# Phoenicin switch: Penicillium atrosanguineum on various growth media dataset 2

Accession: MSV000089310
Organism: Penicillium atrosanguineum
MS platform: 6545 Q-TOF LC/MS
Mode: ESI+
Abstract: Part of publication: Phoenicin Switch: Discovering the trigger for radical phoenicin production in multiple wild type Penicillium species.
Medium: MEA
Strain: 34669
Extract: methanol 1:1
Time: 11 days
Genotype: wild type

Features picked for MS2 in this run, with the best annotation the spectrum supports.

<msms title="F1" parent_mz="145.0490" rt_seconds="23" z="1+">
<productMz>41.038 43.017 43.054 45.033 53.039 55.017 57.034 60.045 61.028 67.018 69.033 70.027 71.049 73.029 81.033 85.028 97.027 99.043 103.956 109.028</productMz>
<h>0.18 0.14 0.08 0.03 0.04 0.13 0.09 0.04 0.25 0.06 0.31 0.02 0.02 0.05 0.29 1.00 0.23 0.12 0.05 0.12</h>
<ann>"C3H5+" "C2H3O+" "C3H7+" "" "C4H5+ (loss of C2H4O4)" "C3H3O+ (loss of C3H6O3)" "C3H5O+ (loss of C3H4O3)" "" "C2H5O2+ (loss of C4H4O2)" "C4H3O+ (loss of C2H6O3)" "C4H5O+ (loss of C2H4O3)" "" "" "C3H5O2+ (loss of C3H4O2)" "C5H5O+ (loss of CH2O2 + H2O)" "C4H5O2+ (loss of C2H4O2)" "C5H5O2+ (loss of CH4O2)" "C5H7O2+ (loss of CH2O2)" "" "C6H5O2+ (loss of 2 H2O)"</ann>
</msms>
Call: Ion formula C6H9O4+; adduct and structure open. (p = 1.00)

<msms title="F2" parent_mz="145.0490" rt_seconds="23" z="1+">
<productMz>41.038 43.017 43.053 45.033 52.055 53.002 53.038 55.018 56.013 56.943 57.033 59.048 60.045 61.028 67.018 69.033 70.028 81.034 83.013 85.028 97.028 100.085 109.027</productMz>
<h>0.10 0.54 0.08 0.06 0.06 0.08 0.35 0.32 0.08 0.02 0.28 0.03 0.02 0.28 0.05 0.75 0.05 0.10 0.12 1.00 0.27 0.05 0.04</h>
<ann>"C3H5+" "C2H3O+" "C3H7+" "C2H5O+" "" "C3HO+ (loss of C3H8O3)" "C4H5+ (loss of C2H4O4)" "C3H3O+ (loss of C3H6O3)" "" "" "C3H5O+ (loss of C3H4O3)" "" "" "C2H5O2+ (loss of C4H4O2)" "C4H3O+ (loss of C2H6O3)" "C4H5O+ (loss of C2H4O3)" "" "C5H5O+ (loss of CH2O2 + H2O)" "C4H3O2+ (loss of C2H6O2)" "C4H5O2+ (loss of C2H4O2)" "C5H5O2+ (loss of CH4O2)" "" "C6H5O2+ (loss of 2 H2O)"</ann>
</msms>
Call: Ion formula C6H9O4+; adduct and structure open. (p = 1.00)

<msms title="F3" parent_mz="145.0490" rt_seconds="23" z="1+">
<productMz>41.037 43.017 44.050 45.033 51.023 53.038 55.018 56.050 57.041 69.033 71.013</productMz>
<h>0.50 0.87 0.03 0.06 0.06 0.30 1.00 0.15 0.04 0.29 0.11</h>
<ann>"C3H5+" "C2H3O+" "" "C2H5O+" "C4H3+ (loss of C2H6O4)" "C4H5+ (loss of C2H4O4)" "C3H3O+ (loss of C3H6O3)" "" "" "C4H5O+ (loss of C2H4O3)" "C3H3O2+ (loss of C3H6O2)"</ann>
</msms>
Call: Ion formula C6H9O4+; adduct and structure open. (p = 0.99)

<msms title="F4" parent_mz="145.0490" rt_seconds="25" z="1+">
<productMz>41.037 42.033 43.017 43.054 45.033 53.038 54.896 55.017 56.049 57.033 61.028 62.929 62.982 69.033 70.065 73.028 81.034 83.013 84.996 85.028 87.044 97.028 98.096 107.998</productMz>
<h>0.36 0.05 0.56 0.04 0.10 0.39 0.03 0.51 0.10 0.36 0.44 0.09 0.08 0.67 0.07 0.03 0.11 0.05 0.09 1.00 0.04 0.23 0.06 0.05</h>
<ann>"C3H5+" "" "C2H3O+" "C3H7+" "C2H5O+" "C4H5+ (loss of C2H4O4)" "" "C3H3O+ (loss of C3H6O3)" "" "C3H5O+ (loss of C3H4O3)" "C2H5O2+ (loss of C4H4O2)" "" "" "C4H5O+ (loss of C2H4O3)" "" "" "C5H5O+ (loss of CH2O2 + H2O)" "C4H3O2+ (loss of C2H6O2)" "" "C4H5O2+ (loss of C2H4O2)" "C4H7O2+ (loss of C2H2O2)" "C5H5O2+ (loss of CH4O2)" "" ""</ann>
</msms>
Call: Ion formula C6H9O4+; adduct and structure open. (p = 1.00)

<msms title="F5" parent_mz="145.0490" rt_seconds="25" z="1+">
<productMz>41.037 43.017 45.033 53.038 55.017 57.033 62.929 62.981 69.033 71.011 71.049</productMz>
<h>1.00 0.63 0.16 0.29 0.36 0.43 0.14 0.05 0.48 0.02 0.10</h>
<ann>"C3H5+" "C2H3O+" "C2H5O+" "C4H5+ (loss of C2H4O4)" "C3H3O+ (loss of C3H6O3)" "C3H5O+ (loss of C3H4O3)" "" "" "C4H5O+ (loss of C2H4O3)" "" "C4H7O+ (loss of C2H2O3)"</ann>
</msms>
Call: Ion formula C6H9O4+; adduct and structure open. (p = 0.99)

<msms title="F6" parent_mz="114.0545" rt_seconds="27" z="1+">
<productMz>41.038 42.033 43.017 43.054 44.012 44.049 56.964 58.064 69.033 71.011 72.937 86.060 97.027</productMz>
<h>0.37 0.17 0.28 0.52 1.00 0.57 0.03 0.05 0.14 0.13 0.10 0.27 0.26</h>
<ann>"C3H5+ (loss of C2H3NO2)" "" "C2H3O+ (loss of C3H5NO)" "C3H7+ (loss of C2HNO2)" "CH2NO+ (loss of C4H6O)" "C2H6N+ (loss of C3H2O2)" "" "" "C4H5O+ (loss of CH3NO)" "C3H3O2+ (loss of C2H5N)" "" "C4H8NO+ (loss of CO)" "C5H5O2+ (loss of NH3)"</ann>
</msms>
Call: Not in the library, but it fragments like 2-Pyrrolidinone (O=C1CCCN1) offset by +27.9949 = +CO. So [M+H]+ of C5H7NO2. The scaffold is a hypothesis.

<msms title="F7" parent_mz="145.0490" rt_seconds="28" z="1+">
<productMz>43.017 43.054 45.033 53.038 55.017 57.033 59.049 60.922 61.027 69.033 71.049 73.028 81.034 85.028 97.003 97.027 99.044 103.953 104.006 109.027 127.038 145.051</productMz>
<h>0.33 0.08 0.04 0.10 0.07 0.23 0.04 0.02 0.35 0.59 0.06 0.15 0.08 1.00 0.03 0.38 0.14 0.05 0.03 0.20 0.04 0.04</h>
<ann>"C2H3O+" "C3H7+" "" "C4H5+ (loss of C2H4O4)" "C3H3O+ (loss of C3H6O3)" "C3H5O+ (loss of C3H4O3)" "" "" "C2H5O2+ (loss of C4H4O2)" "C4H5O+ (loss of C2H4O3)" "C4H7O+ (loss of C2H2O3)" "C3H5O2+ (loss of C3H4O2)" "C5H5O+ (loss of CH2O2 + H2O)" "C4H5O2+ (loss of C2H4O2)" "" "C5H5O2+ (loss of CH4O2)" "C5H7O2+ (loss of CH2O2)" "" "" "C6H5O2+ (loss of 2 H2O)" "" "precursor"</ann>
</msms>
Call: Ion formula C6H9O4+; adduct and structure open. (p = 1.00)

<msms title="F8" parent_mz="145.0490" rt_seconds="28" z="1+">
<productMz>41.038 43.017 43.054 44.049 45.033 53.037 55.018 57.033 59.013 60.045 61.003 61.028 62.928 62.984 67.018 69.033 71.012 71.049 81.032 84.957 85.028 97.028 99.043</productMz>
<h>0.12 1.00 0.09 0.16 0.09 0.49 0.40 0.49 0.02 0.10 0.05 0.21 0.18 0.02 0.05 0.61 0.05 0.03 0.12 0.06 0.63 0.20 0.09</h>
<ann>"C3H5+" "C2H3O+" "C3H7+" "" "C2H5O+" "C4H5+ (loss of C2H4O4)" "C3H3O+ (loss of C3H6O3)" "C3H5O+ (loss of C3H4O3)" "" "" "" "C2H5O2+ (loss of C4H4O2)" "" "" "C4H3O+ (loss of C2H6O3)" "C4H5O+ (loss of C2H4O3)" "C3H3O2+ (loss of C3H6O2)" "" "C5H5O+ (loss of CH2O2 + H2O)" "" "C4H5O2+ (loss of C2H4O2)" "C5H5O2+ (loss of CH4O2)" "C5H7O2+ (loss of CH2O2)"</ann>
</msms>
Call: Ion formula C6H9O4+; adduct and structure open. (p = 1.00)

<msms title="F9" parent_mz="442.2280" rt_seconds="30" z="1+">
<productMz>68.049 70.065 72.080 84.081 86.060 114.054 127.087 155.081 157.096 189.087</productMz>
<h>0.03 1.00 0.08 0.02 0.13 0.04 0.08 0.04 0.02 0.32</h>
<ann>"" "C4H8N+" "C4H10N+" "" "C4H8NO+" "" "C6H11N2O+" "" "" "C7H13N2O4+"</ann>
</msms>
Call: Likely formula C19H31N5O7 ([M+H]+, ion C19H32N5O7+). Likely class: Polypeptides. (p = 0.91).
Structure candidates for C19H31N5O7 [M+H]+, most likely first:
  CC(NC(=O)C1CCCN1C(=O)CN)C(=O)N1CCCC1C(=O)NC(C(=O)O)C(C)O 0.21
  CC(N)C(=O)N1CCCC1C(=O)NCC(=O)N1CCCC1C(=O)NC(C(=O)O)C(C)O (in silico) 0.14
  CC(NC(=O)C1CCCN1C(=O)C1CCCN1C(=O)CN)C(=O)NC(C(=O)O)C(C)O 0.04
  other 0.61

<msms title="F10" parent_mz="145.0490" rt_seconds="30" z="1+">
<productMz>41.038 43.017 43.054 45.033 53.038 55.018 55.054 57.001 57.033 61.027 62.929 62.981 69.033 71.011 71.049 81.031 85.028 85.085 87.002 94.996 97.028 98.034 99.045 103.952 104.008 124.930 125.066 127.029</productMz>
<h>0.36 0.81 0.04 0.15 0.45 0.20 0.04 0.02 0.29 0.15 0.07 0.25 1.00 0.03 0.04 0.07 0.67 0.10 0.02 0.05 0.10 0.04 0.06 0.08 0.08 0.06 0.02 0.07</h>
<ann>"C3H5+" "C2H3O+" "C3H7+" "C2H5O+" "C4H5+ (loss of C2H4O4)" "C3H3O+ (loss of C3H6O3)" "" "" "C3H5O+ (loss of C3H4O3)" "C2H5O2+ (loss of C4H4O2)" "" "" "C4H5O+ (loss of C2H4O3)" "" "" "C5H5O+ (loss of CH2O2 + H2O)" "C4H5O2+ (loss of C2H4O2)" "" "" "" "C5H5O2+ (loss of CH4O2)" "" "C5H7O2+ (loss of CH2O2)" "" "" "" "" ""</ann>
</msms>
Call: Ion formula C6H9O4+; adduct and structure open. (p = 0.99)

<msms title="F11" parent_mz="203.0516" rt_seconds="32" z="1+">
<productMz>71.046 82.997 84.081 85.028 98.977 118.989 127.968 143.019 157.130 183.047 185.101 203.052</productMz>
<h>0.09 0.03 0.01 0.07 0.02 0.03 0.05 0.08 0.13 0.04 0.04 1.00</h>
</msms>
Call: Unknown.

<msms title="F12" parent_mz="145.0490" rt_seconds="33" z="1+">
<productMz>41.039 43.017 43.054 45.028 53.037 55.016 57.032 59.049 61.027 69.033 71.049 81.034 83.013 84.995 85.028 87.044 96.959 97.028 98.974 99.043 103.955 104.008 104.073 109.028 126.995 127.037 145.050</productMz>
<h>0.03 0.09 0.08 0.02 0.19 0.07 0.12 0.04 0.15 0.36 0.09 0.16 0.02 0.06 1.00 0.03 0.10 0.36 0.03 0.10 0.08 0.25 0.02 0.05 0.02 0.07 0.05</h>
<ann>"" "C2H3O+" "C3H7+" "" "C4H5+ (loss of C2H4O4)" "C3H3O+ (loss of C3H6O3)" "C3H5O+ (loss of C3H4O3)" "C3H7O+ (loss of C3H2O3)" "C2H5O2+ (loss of C4H4O2)" "C4H5O+ (loss of C2H4O3)" "C4H7O+ (loss of C2H2O3)" "C5H5O+ (loss of CH2O2 + H2O)" "" "" "C4H5O2+ (loss of C2H4O2)" "" "" "C5H5O2+ (loss of CH4O2)" "" "C5H7O2+ (loss of CH2O2)" "" "" "" "C6H5O2+ (loss of 2 H2O)" "" "C6H7O3+ (loss of H2O)" "precursor"</ann>
</msms>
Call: Ion formula C6H9O4+; adduct and structure open. (p = 1.00)

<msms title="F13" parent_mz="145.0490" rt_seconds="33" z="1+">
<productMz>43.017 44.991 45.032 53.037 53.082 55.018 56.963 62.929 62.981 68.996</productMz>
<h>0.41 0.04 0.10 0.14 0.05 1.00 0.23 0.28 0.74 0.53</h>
<ann>"C2H3O+" "" "C2H5O+" "C4H5+ (loss of C2H4O4)" "" "C3H3O+ (loss of C3H6O3)" "" "" "" "C3HO2+ (loss of C3H8O2)"</ann>
</msms>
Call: Ion formula C6H9O4+; adduct and structure open. (p = 0.94)

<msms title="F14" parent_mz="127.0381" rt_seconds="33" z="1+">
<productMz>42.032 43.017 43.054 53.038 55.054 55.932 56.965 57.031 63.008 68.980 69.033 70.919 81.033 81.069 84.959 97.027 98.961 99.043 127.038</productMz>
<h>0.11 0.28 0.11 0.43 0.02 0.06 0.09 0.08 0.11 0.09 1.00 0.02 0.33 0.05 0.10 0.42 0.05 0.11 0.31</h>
<ann>"" "C2H3O+ (loss of C4H4O2)" "C3H7+ (loss of C3O3)" "C4H5+ (loss of C2H2O3)" "" "" "" "" "CH3O3+ (loss of C5H4)" "" "C4H5O+ (loss of C2H2O2)" "" "C5H5O+ (loss of CH2O2)" "" "" "C5H5O2+ (loss of CH2O)" "" "C5H7O2+ (loss of CO)" "precursor"</ann>
</msms>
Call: Ion formula C6H7O3+; adduct and structure open. (p = 0.99)

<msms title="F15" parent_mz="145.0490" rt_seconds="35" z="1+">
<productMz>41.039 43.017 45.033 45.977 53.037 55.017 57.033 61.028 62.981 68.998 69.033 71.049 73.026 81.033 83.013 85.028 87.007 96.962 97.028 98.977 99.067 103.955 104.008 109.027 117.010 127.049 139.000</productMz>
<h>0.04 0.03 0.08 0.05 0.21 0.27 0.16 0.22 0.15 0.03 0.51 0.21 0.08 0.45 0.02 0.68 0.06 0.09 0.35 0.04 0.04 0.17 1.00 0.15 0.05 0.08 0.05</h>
<ann>"" "" "C2H5O+" "" "C4H5+ (loss of C2H4O4)" "C3H3O+ (loss of C3H6O3)" "C3H5O+ (loss of C3H4O3)" "C2H5O2+ (loss of C4H4O2)" "" "" "C4H5O+ (loss of C2H4O3)" "C4H7O+ (loss of C2H2O3)" "" "C5H5O+ (loss of CH2O2 + H2O)" "" "C4H5O2+ (loss of C2H4O2)" "C3H3O3+ (loss of C3H6O)" "" "C5H5O2+ (loss of CH4O2)" "" "" "" "" "C6H5O2+ (loss of 2 H2O)" "" "" ""</ann>
</msms>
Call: Ion formula C6H9O4+; adduct and structure open. (p = 0.97)

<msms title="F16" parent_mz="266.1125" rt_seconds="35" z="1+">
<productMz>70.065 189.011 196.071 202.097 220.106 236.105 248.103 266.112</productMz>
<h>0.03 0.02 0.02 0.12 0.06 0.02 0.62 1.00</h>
<ann>"C4H8N+" "" "" "C11H12N3O+ (loss of CH2O2 + H2O)" "C11H14N3O2+ (loss of CH2O2)" "" "C12H14N3O3+ (loss of H2O)" "precursor"</ann>
</msms>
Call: Ion formula probably C12H16N3O4+. (p = 0.80)

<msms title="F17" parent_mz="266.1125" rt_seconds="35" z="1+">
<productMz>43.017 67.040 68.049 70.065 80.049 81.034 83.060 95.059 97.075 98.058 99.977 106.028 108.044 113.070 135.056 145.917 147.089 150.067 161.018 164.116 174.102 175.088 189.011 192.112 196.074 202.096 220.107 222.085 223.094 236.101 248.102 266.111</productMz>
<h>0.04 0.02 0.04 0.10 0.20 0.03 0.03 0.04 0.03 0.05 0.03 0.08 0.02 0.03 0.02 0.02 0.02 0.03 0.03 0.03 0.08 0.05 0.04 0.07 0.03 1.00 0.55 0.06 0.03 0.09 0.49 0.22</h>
<ann>"C2H3O+" "" "" "C4H8N+" "C5H6N+" "" "" "C5H7N2+" "" "C5H8NO+" "" "C6H4NO+" "" "" "" "" "" "" "" "" "C10H12N3+ (loss of C2H4O4)" "C10H11N2O+ (loss of C2H5NO3)" "" "C10H14N3O+ (loss of C2H2O3)" "" "C11H12N3O+ (loss of CH2O2 + H2O)" "C11H14N3O2+ (loss of CH2O2)" "C10H12N3O3+ (loss of C2H4O)" "" "C11H14N3O3+ (loss of CH2O)" "C12H14N3O3+ (loss of H2O)" "precursor"</ann>
</msms>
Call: Ion formula C12H16N3O4+; adduct and structure open. Likely class: Carboxylic acids and derivatives. (p = 1.00)

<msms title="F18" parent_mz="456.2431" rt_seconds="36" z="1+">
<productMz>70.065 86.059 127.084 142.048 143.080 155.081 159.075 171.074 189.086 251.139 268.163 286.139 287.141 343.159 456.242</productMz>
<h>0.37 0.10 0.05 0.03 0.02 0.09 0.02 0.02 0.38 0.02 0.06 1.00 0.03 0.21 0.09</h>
<ann>"C4H8N+" "C4H8NO+" "" "" "" "C7H11N2O2+" "" "" "C7H13N2O4+" "" "" "C12H20N3O5+" "" "C14H23N4O6+" "precursor"</ann>
</msms>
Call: Likely formula C20H33N5O7 ([M+H]+, ion C20H34N5O7+). Likely class: Polypeptides. (p = 0.91)
